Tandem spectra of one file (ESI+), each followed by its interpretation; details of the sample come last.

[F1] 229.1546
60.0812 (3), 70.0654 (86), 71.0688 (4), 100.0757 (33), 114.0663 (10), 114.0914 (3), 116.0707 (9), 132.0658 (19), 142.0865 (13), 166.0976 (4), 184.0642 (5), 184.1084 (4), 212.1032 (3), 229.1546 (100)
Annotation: Composition C11H21N2O3+; not identified further. Estimated probability 0.99. Retention time: 17 s.
Peak formulas, by exact mass: m/z 229.1546 C11H21N2O3+ precursor | m/z 142.0865 C7H12NO2+ (loss of C4H9NO) | m/z 132.0658 C5H10NO3+ (loss of C6H11N) | m/z 116.0707 C5H10NO2+ | m/z 100.0757 C5H10NO+ | m/z 70.0654 C4H8N+
Possible structures for C11H20N2O3 [M]+ (probability): Tmap, CC(C(=O)N1CCCC1C(=O)[O-])[N+](C)(C)C (11%) | other (89%)

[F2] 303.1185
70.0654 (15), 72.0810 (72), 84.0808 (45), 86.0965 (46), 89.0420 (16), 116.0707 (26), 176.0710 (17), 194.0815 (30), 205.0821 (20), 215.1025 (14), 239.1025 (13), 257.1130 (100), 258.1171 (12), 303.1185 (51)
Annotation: C12H19N2O7+; most likely C12H18N2O7 as [M+H]+. No structure assigned. Estimated probability 0.94. Retention time: 20 s.
Peak formulas, by exact mass: m/z 303.1185 C12H19N2O7+ precursor | m/z 257.1130 C11H17N2O5+ (loss of CH2O2) | m/z 239.1025 C11H15N2O4+ (loss of CH2O2 + H2O) | m/z 215.1025 C9H15N2O4+ (loss of C3H4O3) | m/z 205.0821 C7H13N2O5+ (loss of C5H6O2) | m/z 194.0815 C10H12NO3+ | m/z 176.0710 C10H10NO2+ | m/z 116.0707 C5H10NO2+ | m/z 86.0965 C5H12N+ | m/z 84.0808 C5H10N+ | m/z 72.0810 C4H10N+ | m/z 70.0654 C4H8N+

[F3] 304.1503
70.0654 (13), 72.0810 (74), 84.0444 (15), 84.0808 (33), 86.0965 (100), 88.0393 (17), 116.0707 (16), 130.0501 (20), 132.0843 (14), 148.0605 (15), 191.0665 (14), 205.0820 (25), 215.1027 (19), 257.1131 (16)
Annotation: C12H22N3O6+; most likely C12H21N3O6 as [M+H]+. No structure assigned. Estimated probability 0.97. Retention time: 20 s.
Peak formulas, by exact mass: m/z 257.1131 C11H17N2O5+ (loss of CH5NO) | m/z 215.1027 C9H15N2O4+ (loss of C3H7NO2) | m/z 205.0820 C7H13N2O5+ (loss of C5H9NO) | m/z 191.0665 C6H11N2O5+ | m/z 148.0605 C5H10NO4+ | m/z 130.0501 C5H8NO3+ | m/z 116.0707 C5H10NO2+ | m/z 88.0393 C3H6NO2+ | m/z 86.0965 C5H12N+ | m/z 84.0808 C5H10N+ | m/z 84.0444 C4H6NO+ | m/z 72.0810 C4H10N+ | m/z 70.0654 C4H8N+

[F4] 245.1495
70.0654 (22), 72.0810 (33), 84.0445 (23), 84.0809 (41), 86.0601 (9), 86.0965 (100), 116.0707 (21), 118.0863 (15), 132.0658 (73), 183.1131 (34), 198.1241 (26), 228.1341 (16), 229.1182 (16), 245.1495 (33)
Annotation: C11H21N2O4+; most likely C11H20N2O4 as [M+H]+. No structure assigned. Estimated probability 0.99. Retention time: 20 s.
Peak formulas, by exact mass: m/z 245.1495 C11H21N2O4+ precursor | m/z 229.1182 C10H17N2O4+ (loss of CH4) | m/z 183.1131 C9H15N2O2+ (loss of C2H6O2) | m/z 132.0658 C5H10NO3+ | m/z 118.0863 C5H12NO2+ | m/z 116.0707 C5H10NO2+ | m/z 86.0965 C5H12N+ | m/z 86.0601 C4H8NO+ | m/z 84.0809 C5H10N+ | m/z 84.0445 C4H6NO+ | m/z 72.0810 C4H10N+ | m/z 70.0654 C4H8N+
Possible structures for C11H20N2O4 [M+H]+ (probability): CC(C)CC(N)C(=O)N1CC(O)CC1C(=O)O (6%) | isoleucyl-hydroxyproline, CCC(C)C(N)C(=O)N1CC(O)CC1C(=O)O (4%) | other (90%)

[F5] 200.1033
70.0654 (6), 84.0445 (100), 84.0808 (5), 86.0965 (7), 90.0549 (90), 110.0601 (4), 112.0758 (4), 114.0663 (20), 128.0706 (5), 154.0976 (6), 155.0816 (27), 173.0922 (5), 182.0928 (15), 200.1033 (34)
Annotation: Tentative composition C8H14N3O3+. Estimated probability 0.82. Retention time: 21 s.
Peak formulas, by exact mass: m/z 200.1033 C8H14N3O3+ precursor | m/z 182.0928 C8H12N3O2+ (loss of H2O) | m/z 173.0922 C7H13N2O3+ (loss of HCN) | m/z 155.0816 C7H11N2O2+ (loss of CH3NO) | m/z 154.0976 C7H12N3O+ (loss of CH2O2) | m/z 128.0706 C6H10NO2+ (loss of C2H4N2O) | m/z 114.0663 C4H8N3O+ (loss of C4H6O2) | m/z 112.0758 C6H10NO+ (loss of C2H4N2O2) | m/z 110.0601 C6H8NO+ (loss of C2H6N2O2) | m/z 90.0549 C3H8NO2+ | m/z 86.0965 C5H12N+ | m/z 84.0808 C5H10N+ | m/z 84.0445 C4H6NO+ | m/z 70.0654 C4H8N+

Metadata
Organism: Mus musculus
Acquired on: Q Exactive
Study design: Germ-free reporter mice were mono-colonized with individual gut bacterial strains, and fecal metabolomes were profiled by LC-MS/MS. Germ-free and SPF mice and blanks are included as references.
Treatment: mono-colonized with Streptococcus mitis
Material: feces
Title: Mono-Colonized GF Reporter Mice
MassIVE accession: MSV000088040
